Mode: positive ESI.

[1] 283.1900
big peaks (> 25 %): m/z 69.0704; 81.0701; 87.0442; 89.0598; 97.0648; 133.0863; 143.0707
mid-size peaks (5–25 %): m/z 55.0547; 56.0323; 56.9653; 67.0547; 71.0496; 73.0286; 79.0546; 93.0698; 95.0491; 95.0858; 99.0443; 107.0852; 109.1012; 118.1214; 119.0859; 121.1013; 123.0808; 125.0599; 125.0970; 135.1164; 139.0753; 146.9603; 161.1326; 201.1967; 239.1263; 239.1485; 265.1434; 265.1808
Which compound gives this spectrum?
Likely formula C16H26O4 ([M+H]+, ion C16H27O4+). (p = 0.91). Retention time: 2.6 min.
Fragment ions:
- 265.1808 C16H25O3+ (loss of H2O)
- 161.1326 C12H17+
- 143.0707 C7H11O3+
- 139.0753 C8H11O2+
- 135.1164 C10H15+
- 125.0970 C8H13O+
- 125.0599 C7H9O2+
- 123.0808 C8H11O+
- 121.1013 C9H13+
- 119.0859 C9H11+
- 109.1012 C8H13+
- 107.0852 C8H11+
- 99.0443 C5H7O2+
- 97.0648 C6H9O+
- 95.0858 C7H11+
- 95.0491 C6H7O+
- 93.0698 C7H9+
- 87.0442 C4H7O2+
- 81.0701 C6H9+
- 79.0546 C6H7+
- 73.0286 C3H5O2+
- 71.0496 C4H7O+
- 69.0704 C5H9+
- 67.0547 C5H7+
- 55.0547 C4H7+

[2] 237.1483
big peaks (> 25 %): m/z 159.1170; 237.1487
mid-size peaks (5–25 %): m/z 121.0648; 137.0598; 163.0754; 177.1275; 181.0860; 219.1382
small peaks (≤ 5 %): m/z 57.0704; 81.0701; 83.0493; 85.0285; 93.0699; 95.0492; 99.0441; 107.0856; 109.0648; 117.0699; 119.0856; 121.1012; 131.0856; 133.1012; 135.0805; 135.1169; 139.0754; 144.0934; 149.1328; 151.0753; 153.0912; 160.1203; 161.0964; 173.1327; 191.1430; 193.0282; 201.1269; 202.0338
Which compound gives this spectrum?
Composition C14H21O3+; not identified further. (p = 1.00). Retention time: 2.6 min.
Fragment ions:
- 237.1487 C14H21O3+ (precursor)
- 219.1382 C14H19O2+ (loss of H2O)
- 201.1269 C14H17O+ (loss of 2 H2O)
- 191.1430 C13H19O+ (loss of CH2O2)
- 181.0860 C10H13O3+ (loss of C4H8)
- 177.1275 C12H17O+ (loss of C2H4O2)
- 173.1327 C13H17+ (loss of CH2O2 + H2O)
- 163.0754 C10H11O2+ (loss of C4H10O)
- 161.0964 C11H13O+ (loss of C3H8O2)
- 159.1170 C12H15+ (loss of C2H6O3)
- 153.0912 C9H13O2+ (loss of C5H8O)
- 151.0753 C9H11O2+ (loss of C5H10O)
- 149.1328 C11H17+ (loss of C3H4O3)
- 139.0754 C8H11O2+ (loss of C6H10O)
- 137.0598 C8H9O2+
- 135.1169 C10H15+
- 135.0805 C9H11O+
- 133.1012 C10H13+
- 131.0856 C10H11+
- 121.1012 C9H13+
- 121.0648 C8H9O+
- 119.0856 C9H11+
- 117.0699 C9H9+
- 109.0648 C7H9O+
- 107.0856 C8H11+
- 99.0441 C5H7O2+
- 95.0492 C6H7O+
- 93.0699 C7H9+
- 85.0285 C4H5O2+
- 83.0493 C5H7O+
- 81.0701 C6H9+
- 57.0704 C4H9+

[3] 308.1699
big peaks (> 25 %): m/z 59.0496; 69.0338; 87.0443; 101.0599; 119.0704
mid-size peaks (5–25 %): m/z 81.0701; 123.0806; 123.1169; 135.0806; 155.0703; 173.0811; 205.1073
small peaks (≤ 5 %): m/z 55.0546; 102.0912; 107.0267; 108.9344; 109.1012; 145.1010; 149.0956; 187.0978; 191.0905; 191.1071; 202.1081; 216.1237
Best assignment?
Likely formula C13H22O7 ([M+NH4]+, ion C13H26NO7+). Class: Carboxylic acids and derivatives. (p = 0.99). Retention time: 2.7 min.
Structure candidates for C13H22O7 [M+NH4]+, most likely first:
- COC(=O)CC(C)OC(=O)CC(C)OC(=O)CC(C)O: 46%
- other: 54%
Fragment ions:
- 216.1237 C10H18NO4+ (loss of C3H8O3)
- 205.1073 C9H17O5+
- 173.0811 C8H13O4+
- 155.0703 C8H11O3+
- 145.1010 C11H13+
- 135.0806 C9H11O+
- 123.1169 C9H15+
- 123.0806 C8H11O+
- 119.0704 C5H11O3+
- 109.1012 C8H13+
- 101.0599 C5H9O2+
- 87.0443 C4H7O2+
- 81.0701 C6H9+
- 69.0338 C4H5O+
- 59.0496 C3H7O+

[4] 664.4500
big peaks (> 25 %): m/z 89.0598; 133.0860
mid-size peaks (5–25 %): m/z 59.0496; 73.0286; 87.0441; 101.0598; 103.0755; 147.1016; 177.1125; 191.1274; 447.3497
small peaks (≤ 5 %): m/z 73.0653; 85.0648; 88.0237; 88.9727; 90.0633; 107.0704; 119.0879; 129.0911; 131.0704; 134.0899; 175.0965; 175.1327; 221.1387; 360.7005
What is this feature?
Likely formula C30H62O14 ([M+NH4]+, ion C30H66NO14+). Class: Organooxygen compounds. (p = 0.97). Retention time: 2.6 min.
Fragment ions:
- 191.1274 C9H19O4+
- 177.1125 C8H17O4+
- 147.1016 C7H15O3+
- 133.0860 C6H13O3+
- 103.0755 C5H11O2+
- 101.0598 C5H9O2+
- 89.0598 C4H9O2+
- 87.0441 C4H7O2+
- 73.0286 C3H5O2+
- 59.0496 C3H7O+

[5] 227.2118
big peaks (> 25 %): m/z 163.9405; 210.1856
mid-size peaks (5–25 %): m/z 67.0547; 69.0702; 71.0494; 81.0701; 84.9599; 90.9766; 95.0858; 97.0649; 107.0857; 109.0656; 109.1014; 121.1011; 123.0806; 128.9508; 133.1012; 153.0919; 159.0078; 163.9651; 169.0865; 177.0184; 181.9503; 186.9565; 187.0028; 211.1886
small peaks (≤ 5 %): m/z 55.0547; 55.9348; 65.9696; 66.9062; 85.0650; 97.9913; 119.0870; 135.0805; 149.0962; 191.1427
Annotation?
Composition C13H27N2O+; not identified further. (p = 0.95). Retention time: 2.6 min.
Fragment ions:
- 210.1856 C13H24NO+ (loss of NH3)
- 123.0806 C8H11O+
- 121.1011 C9H13+
- 109.1014 C8H13+
- 109.0656 C7H9O+
- 107.0857 C8H11+
- 97.0649 C6H9O+
- 95.0858 C7H11+
- 81.0701 C6H9+
- 71.0494 C4H7O+
- 69.0702 C5H9+
- 67.0547 C5H7+
- 55.0547 C4H7+

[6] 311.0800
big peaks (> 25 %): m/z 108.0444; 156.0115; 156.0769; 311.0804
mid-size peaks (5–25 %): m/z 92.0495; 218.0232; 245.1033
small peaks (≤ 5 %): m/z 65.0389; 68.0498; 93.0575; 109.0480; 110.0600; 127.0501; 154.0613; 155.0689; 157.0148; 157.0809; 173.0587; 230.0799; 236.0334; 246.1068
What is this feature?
Level 2: Sulfadimethoxine | C12H14N4O4S | [M+H]+ | COc1cc(NS(=O)(=O)c2ccc(N)cc2)nc(OC)n1 Alternative with the same formula: Sulfadoxine (COc1ncnc(NS(=O)(=O)c2ccc(N)cc2)c1OC). Compound class: Benzene and substituted derivatives. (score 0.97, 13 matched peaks). Retention time: 2.6 min.
Fragment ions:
- 311.0804 C12H15N4O4S+ (precursor)
- 245.1033 C12H13N4O2+ (loss of H2O2S)
- 218.0232 C6H8N3O4S+ (loss of C6H7N)
- 156.0769 C6H10N3O2+
- 156.0115 C6H6NO2S+
- 154.0613 C6H8N3O2+
- 127.0501 C5H7N2O2+
- 110.0600 C6H8NO+
- 108.0444 C6H6NO+
- 92.0495 C6H6N+
- 65.0389 C5H5+

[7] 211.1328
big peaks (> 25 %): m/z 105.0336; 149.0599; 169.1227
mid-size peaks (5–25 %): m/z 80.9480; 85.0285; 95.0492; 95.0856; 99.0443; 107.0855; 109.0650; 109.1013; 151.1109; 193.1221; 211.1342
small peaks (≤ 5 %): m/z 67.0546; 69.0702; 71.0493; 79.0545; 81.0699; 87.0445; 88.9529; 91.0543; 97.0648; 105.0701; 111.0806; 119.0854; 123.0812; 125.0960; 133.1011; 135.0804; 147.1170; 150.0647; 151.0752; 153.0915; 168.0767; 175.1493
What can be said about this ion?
Composition C12H19O3+; not identified further. (p = 1.00). Retention time: 2.5 min.
Fragment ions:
- 211.1342 C12H19O3+ (precursor)
- 193.1221 C12H17O2+ (loss of H2O)
- 169.1227 C10H17O2+ (loss of C2H2O)
- 151.1109 C10H15O+ (loss of C2H4O2)
- 149.0599 C9H9O2+ (loss of C3H10O)
- 147.1170 C11H15+ (loss of CH2O2 + H2O)
- 135.0804 C9H11O+ (loss of C3H8O2)
- 133.1011 C10H13+ (loss of C2H6O3)
- 119.0854 C9H11+ (loss of C3H8O3)
- 109.1013 C8H13+
- 109.0650 C7H9O+
- 107.0855 C8H11+
- 105.0336 C7H5O+
- 99.0443 C5H7O2+
- 95.0856 C7H11+
- 95.0492 C6H7O+
- 85.0285 C4H5O2+

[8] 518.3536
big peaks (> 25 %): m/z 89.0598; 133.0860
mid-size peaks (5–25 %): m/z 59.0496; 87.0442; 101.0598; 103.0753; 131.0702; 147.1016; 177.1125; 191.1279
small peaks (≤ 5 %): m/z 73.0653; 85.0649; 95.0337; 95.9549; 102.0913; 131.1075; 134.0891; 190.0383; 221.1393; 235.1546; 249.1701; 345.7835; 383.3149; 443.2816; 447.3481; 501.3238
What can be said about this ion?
Likely formula C23H48O11 ([M+NH4]+, ion C23H52NO11+). Class: Organooxygen compounds. (p = 0.97). Retention time: 2.4 min.
Fragment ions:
- 191.1279 C9H19O4+
- 177.1125 C8H17O4+
- 147.1016 C7H15O3+
- 133.0860 C6H13O3+
- 131.0702 C6H11O3+
- 103.0753 C5H11O2+
- 101.0598 C5H9O2+
- 89.0598 C4H9O2+
- 87.0442 C4H7O2+
- 59.0496 C3H7O+

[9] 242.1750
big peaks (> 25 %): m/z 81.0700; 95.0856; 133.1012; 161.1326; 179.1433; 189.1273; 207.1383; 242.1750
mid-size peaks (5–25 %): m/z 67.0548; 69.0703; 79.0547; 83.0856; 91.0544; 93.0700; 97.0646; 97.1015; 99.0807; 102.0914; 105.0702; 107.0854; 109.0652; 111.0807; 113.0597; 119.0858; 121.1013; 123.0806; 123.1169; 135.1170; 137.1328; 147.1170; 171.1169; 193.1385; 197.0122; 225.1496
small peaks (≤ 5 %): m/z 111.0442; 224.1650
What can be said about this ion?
Composition C13H24NO3+; not identified further. (p = 0.99). Retention time: 2.7 min.
Fragment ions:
- 242.1750 C13H24NO3+ (precursor)
- 225.1496 C13H21O3+ (loss of NH3)
- 224.1650 C13H22NO2+ (loss of H2O)
- 207.1383 C13H19O2+ (loss of H2O + NH3)
- 189.1273 C13H17O+ (loss of 2 H2O + NH3)
- 179.1433 C12H19O+ (loss of CH5NO2)
- 171.1169 C13H15+ (loss of H9NO3)
- 161.1326 C12H17+ (loss of CH7NO3)
- 147.1170 C11H15+ (loss of C2H9NO3)
- 137.1328 C10H17+
- 135.1170 C10H15+
- 133.1012 C10H13+
- 123.1169 C9H15+
- 123.0806 C8H11O+
- 121.1013 C9H13+
- 119.0858 C9H11+
- 113.0597 C6H9O2+
- 111.0807 C7H11O+
- 111.0442 C6H7O2+
- 109.0652 C7H9O+
- 107.0854 C8H11+
- 105.0702 C8H9+
- 102.0914 C5H12NO+
- 99.0807 C6H11O+
- 97.1015 C7H13+
- 97.0646 C6H9O+
- 95.0856 C7H11+
- 93.0700 C7H9+
- 91.0544 C7H7+
- 83.0856 C6H11+
- 81.0700 C6H9+
- 79.0547 C6H7+
- 69.0703 C5H9+
- 67.0548 C5H7+

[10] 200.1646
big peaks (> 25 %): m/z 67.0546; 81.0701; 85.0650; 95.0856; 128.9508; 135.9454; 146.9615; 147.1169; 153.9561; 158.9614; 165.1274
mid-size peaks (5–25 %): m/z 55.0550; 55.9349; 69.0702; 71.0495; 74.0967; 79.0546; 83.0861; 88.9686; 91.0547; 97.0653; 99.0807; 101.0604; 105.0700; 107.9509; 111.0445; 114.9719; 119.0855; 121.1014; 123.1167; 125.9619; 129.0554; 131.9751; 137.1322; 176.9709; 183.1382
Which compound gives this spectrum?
Composition C11H22NO2+; not identified further. (p = 0.94). Retention time: 2.7 min.
Structure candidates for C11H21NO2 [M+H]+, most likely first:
- 10-oxoundecanamide, CC(=O)CCCCCCCCC(N)=O: 13%
- 11-oxoundecanamide, NC(=O)CCCCCCCCCC=O: 8%
- other: 79%
Fragment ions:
- 183.1382 C11H19O2+ (loss of NH3)
- 165.1274 C11H17O+ (loss of H2O + NH3)
- 147.1169 C11H15+ (loss of 2 H2O + NH3)
- 137.1322 C10H17+ (loss of CH5NO2)
- 123.1167 C9H15+ (loss of C2H7NO2)
- 121.1014 C9H13+ (loss of C2H9NO2)
- 119.0855 C9H11+ (loss of C2H11NO2)
- 105.0700 C8H9+ (loss of C3H13NO2)
- 101.0604 C5H9O2+ (loss of C6H13N)
- 99.0807 C6H11O+
- 97.0653 C6H9O+
- 95.0856 C7H11+
- 91.0547 C7H7+
- 85.0650 C5H9O+
- 83.0861 C6H11+
- 81.0701 C6H9+
- 79.0546 C6H7+
- 74.0967 C4H12N+
- 71.0495 C4H7O+
- 69.0702 C5H9+
- 67.0546 C5H7+
- 55.0550 C4H7+

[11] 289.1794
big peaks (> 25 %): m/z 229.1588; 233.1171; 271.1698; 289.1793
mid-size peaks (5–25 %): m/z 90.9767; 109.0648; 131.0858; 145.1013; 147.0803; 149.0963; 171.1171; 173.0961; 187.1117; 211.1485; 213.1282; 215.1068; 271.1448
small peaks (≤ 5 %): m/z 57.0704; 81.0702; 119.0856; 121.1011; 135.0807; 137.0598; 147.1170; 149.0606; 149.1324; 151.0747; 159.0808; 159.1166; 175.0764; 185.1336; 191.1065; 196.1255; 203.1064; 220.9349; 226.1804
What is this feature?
Composition C18H25O3+; not identified further. (p = 0.99). Retention time: 2.7 min.
Fragment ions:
- 289.1793 C18H25O3+ (precursor)
- 271.1698 C18H23O2+ (loss of H2O)
- 233.1171 C14H17O3+ (loss of C4H8)
- 229.1588 C16H21O+ (loss of C2H4O2)
- 215.1068 C14H15O2+ (loss of C4H10O)
- 213.1282 C15H17O+ (loss of C3H8O2)
- 211.1485 C16H19+ (loss of C2H6O3)
- 203.1064 C13H15O2+ (loss of C5H10O)
- 191.1065 C12H15O2+ (loss of C6H10O)
- 187.1117 C13H15O+
- 175.0764 C11H11O2+
- 173.0961 C12H13O+
- 171.1171 C13H15+
- 159.1166 C12H15+
- 159.0808 C11H11O+
- 151.0747 C9H11O2+
- 149.1324 C11H17+
- 149.0963 C10H13O+
- 149.0606 C9H9O2+
- 147.1170 C11H15+
- 147.0803 C10H11O+
- 145.1013 C11H13+
- 137.0598 C8H9O2+
- 135.0807 C9H11O+
- 131.0858 C10H11+
- 121.1011 C9H13+
- 119.0856 C9H11+
- 109.0648 C7H9O+
- 81.0702 C6H9+
- 57.0704 C4H9+

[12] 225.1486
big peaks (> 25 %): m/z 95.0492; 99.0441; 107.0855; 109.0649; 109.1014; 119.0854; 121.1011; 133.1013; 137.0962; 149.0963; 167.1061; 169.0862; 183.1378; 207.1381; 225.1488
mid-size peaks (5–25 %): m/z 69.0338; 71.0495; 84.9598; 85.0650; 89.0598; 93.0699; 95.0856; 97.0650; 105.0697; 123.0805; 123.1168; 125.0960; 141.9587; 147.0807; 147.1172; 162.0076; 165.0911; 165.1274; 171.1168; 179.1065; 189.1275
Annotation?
Likely formula C13H20O3 ([M+H]+, ion C13H21O3+). (p = 0.92). Retention time: 2.4 min.
Fragment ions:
- 225.1488 C13H21O3+ (precursor)
- 207.1381 C13H19O2+ (loss of H2O)
- 189.1275 C13H17O+ (loss of 2 H2O)
- 183.1378 C11H19O2+ (loss of C2H2O)
- 179.1065 C11H15O2+ (loss of C2H6O)
- 171.1168 C13H15+ (loss of 3 H2O)
- 169.0862 C9H13O3+ (loss of C4H8)
- 167.1061 C10H15O2+ (loss of C3H6O)
- 165.1274 C11H17O+ (loss of C2H4O2)
- 165.0911 C10H13O2+ (loss of C3H8O)
- 149.0963 C10H13O+ (loss of C3H8O2)
- 147.1172 C11H15+ (loss of C2H6O3)
- 147.0807 C10H11O+ (loss of C3H10O2)
- 137.0962 C9H13O+ (loss of C4H8O2)
- 133.1013 C10H13+ (loss of C3H8O3)
- 125.0960 C8H13O+
- 123.1168 C9H15+
- 123.0805 C8H11O+
- 121.1011 C9H13+
- 119.0854 C9H11+
- 109.1014 C8H13+
- 109.0649 C7H9O+
- 107.0855 C8H11+
- 105.0697 C8H9+
- 99.0441 C5H7O2+
- 97.0650 C6H9O+
- 95.0856 C7H11+
- 95.0492 C6H7O+
- 93.0699 C7H9+
- 85.0650 C5H9O+
- 71.0495 C4H7O+
- 69.0338 C4H5O+

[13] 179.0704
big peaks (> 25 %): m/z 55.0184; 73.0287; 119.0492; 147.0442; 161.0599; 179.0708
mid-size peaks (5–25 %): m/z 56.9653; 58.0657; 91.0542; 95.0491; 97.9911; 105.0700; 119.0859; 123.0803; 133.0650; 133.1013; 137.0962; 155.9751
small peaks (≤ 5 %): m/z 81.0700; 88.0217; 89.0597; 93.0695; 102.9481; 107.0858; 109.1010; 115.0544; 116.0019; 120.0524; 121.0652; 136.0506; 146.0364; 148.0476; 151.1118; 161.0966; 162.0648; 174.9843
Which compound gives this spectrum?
Likely formula C10H10O3 ([M+H]+, ion C10H11O3+). (p = 0.94). Retention time: 2.3 min.
Structure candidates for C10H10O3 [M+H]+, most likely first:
- Coniferyl aldehyde, COc1cc(C=CC=O)ccc1O: 16%
- 3-(3-hydroxy-4-methoxyphenyl)prop-2-enal, COc1ccc(C=CC=O)cc1O: 5%
- Methyl 4-hydroxycinnamate, COC(=O)C=Cc1ccc(O)cc1: 5%
- other: 74%
Fragment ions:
- 179.0708 C10H11O3+ (precursor)
- 161.0599 C10H9O2+ (loss of H2O)
- 147.0442 C9H7O2+ (loss of CH4O)
- 133.0650 C9H9O+ (loss of CH2O2)
- 123.0803 C8H11O+ (loss of C2O2)
- 119.0492 C8H7O+ (loss of C2H4O2)
- 105.0700 C8H9+ (loss of C2H2O3)
- 95.0491 C6H7O+ (loss of C4H4O2)
- 91.0542 C7H7+ (loss of C3H4O3)
- 73.0287 C3H5O2+
- 55.0184 C3H3O+

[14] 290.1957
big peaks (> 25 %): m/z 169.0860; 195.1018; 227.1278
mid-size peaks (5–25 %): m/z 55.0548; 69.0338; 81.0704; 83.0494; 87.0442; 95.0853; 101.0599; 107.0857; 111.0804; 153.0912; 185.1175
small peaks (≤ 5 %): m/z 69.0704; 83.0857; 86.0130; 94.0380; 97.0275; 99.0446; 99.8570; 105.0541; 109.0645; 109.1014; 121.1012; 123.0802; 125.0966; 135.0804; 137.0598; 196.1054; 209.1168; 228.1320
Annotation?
Likely formula C14H24O5 ([M+NH4]+, ion C14H28NO5+). (p = 0.95). Retention time: 2.5 min.
Fragment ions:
- 227.1278 C12H19O4+ (loss of C2H9NO)
- 195.1018 C11H15O3+ (loss of C3H13NO2)
- 185.1175 C10H17O3+
- 153.0912 C9H13O2+
- 137.0598 C8H9O2+
- 135.0804 C9H11O+
- 125.0966 C8H13O+
- 123.0802 C8H11O+
- 111.0804 C7H11O+
- 109.1014 C8H13+
- 109.0645 C7H9O+
- 107.0857 C8H11+
- 101.0599 C5H9O2+
- 95.0853 C7H11+
- 87.0442 C4H7O2+
- 83.0857 C6H11+
- 83.0494 C5H7O+
- 81.0704 C6H9+
- 69.0338 C4H5O+
- 55.0548 C4H7+

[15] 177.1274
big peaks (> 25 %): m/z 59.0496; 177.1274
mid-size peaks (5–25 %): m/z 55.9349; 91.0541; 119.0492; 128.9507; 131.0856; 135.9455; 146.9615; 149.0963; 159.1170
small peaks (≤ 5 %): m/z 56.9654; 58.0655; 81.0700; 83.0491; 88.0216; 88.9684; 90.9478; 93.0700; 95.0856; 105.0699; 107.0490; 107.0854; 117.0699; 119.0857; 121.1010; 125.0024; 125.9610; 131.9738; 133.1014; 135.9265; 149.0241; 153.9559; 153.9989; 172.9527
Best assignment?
Composition C12H17O+; not identified further. (p = 0.99). Retention time: 2.4 min.
Fragment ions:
- 177.1274 C12H17O+ (precursor)
- 159.1170 C12H15+ (loss of H2O)
- 149.0963 C10H13O+ (loss of C2H4)
- 131.0856 C10H11+ (loss of C2H6O)
- 121.1010 C9H13+ (loss of C3H4O)
- 119.0857 C9H11+ (loss of C3H6O)
- 119.0492 C8H7O+ (loss of C4H10)
- 117.0699 C9H9+ (loss of C3H8O)
- 107.0854 C8H11+ (loss of C4H6O)
- 91.0541 C7H7+ (loss of C5H10O)
- 81.0700 C6H9+ (loss of C6H8O)
- 59.0496 C3H7O+

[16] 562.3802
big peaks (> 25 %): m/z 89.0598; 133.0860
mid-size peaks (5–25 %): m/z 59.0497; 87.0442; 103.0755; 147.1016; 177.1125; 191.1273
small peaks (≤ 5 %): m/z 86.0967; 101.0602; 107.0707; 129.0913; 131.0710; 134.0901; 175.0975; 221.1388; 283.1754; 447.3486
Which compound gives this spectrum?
Likely formula C25H52O12 ([M+NH4]+, ion C25H56NO12+). Class: Organooxygen compounds. (p = 0.99). Retention time: 2.4 min.
Structure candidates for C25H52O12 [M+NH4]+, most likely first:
- CC(C)OCCOCCOCCOCCOCCOCCOCCOCCOCCOCCOCCO: 6%
- CCOCCOCCOCCOCCOCCOCCOCCOCCOCCOCCOCCOC: 5%
- CC(COCCOCCOCCOCCOCCO)OCC(C)OCC(C)OCCOCCOCCO (in silico): 4%
- other: 85%
Fragment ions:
- 191.1273 C9H19O4+
- 177.1125 C8H17O4+
- 147.1016 C7H15O3+
- 133.0860 C6H13O3+
- 131.0710 C6H11O3+
- 103.0755 C5H11O2+
- 101.0602 C5H9O2+
- 89.0598 C4H9O2+
- 87.0442 C4H7O2+
- 59.0497 C3H7O+

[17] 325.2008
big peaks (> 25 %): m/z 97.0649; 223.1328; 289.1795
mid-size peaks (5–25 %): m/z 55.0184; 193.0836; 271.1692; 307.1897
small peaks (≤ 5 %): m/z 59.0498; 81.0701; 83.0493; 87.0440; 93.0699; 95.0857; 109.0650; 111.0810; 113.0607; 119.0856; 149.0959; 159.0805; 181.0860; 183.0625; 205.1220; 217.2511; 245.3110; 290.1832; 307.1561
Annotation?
Composition C18H29O5+; not identified further. (p = 0.96). Retention time: 2.6 min.
Fragment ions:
- 307.1897 C18H27O4+ (loss of H2O)
- 289.1795 C18H25O3+ (loss of 2 H2O)
- 271.1692 C18H23O2+ (loss of 3 H2O)
- 223.1328 C13H19O3+
- 109.0650 C7H9O+
- 97.0649 C6H9O+
- 55.0184 C3H3O+

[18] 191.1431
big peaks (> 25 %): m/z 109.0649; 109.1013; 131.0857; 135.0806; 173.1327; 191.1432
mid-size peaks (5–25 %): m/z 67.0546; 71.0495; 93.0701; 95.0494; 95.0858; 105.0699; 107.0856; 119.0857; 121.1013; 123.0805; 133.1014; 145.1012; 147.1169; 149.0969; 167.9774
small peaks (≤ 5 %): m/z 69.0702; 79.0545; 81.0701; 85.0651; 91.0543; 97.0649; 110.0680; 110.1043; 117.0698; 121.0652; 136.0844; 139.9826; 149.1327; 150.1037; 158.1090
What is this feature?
Composition C13H19O+; not identified further. (p = 1.00). Retention time: 2.7 min.
Fragment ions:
- 191.1432 C13H19O+ (precursor)
- 173.1327 C13H17+ (loss of H2O)
- 149.1327 C11H17+ (loss of C2H2O)
- 149.0969 C10H13O+ (loss of C3H6)
- 147.1169 C11H15+ (loss of C2H4O)
- 145.1012 C11H13+ (loss of C2H6O)
- 135.0806 C9H11O+ (loss of C4H8)
- 133.1014 C10H13+ (loss of C3H6O)
- 131.0857 C10H11+ (loss of C3H8O)
- 123.0805 C8H11O+ (loss of C5H8)
- 121.1013 C9H13+ (loss of C4H6O)
- 119.0857 C9H11+ (loss of C4H8O)
- 109.1013 C8H13+ (loss of C5H6O)
- 109.0649 C7H9O+ (loss of C6H10)
- 107.0856 C8H11+ (loss of C5H8O)
- 105.0699 C8H9+ (loss of C5H10O)
- 97.0649 C6H9O+ (loss of C7H10)
- 95.0858 C7H11+ (loss of C6H8O)
- 95.0494 C6H7O+ (loss of C7H12)
- 93.0701 C7H9+ (loss of C6H10O)
- 85.0651 C5H9O+
- 81.0701 C6H9+
- 71.0495 C4H7O+
- 67.0546 C5H7+

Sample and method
Source given for the study: environmental samples
Instrument: Q Exactive
Preparation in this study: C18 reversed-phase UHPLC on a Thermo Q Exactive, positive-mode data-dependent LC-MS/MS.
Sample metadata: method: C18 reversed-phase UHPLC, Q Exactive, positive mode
Title: EMP 500 Metabolomics
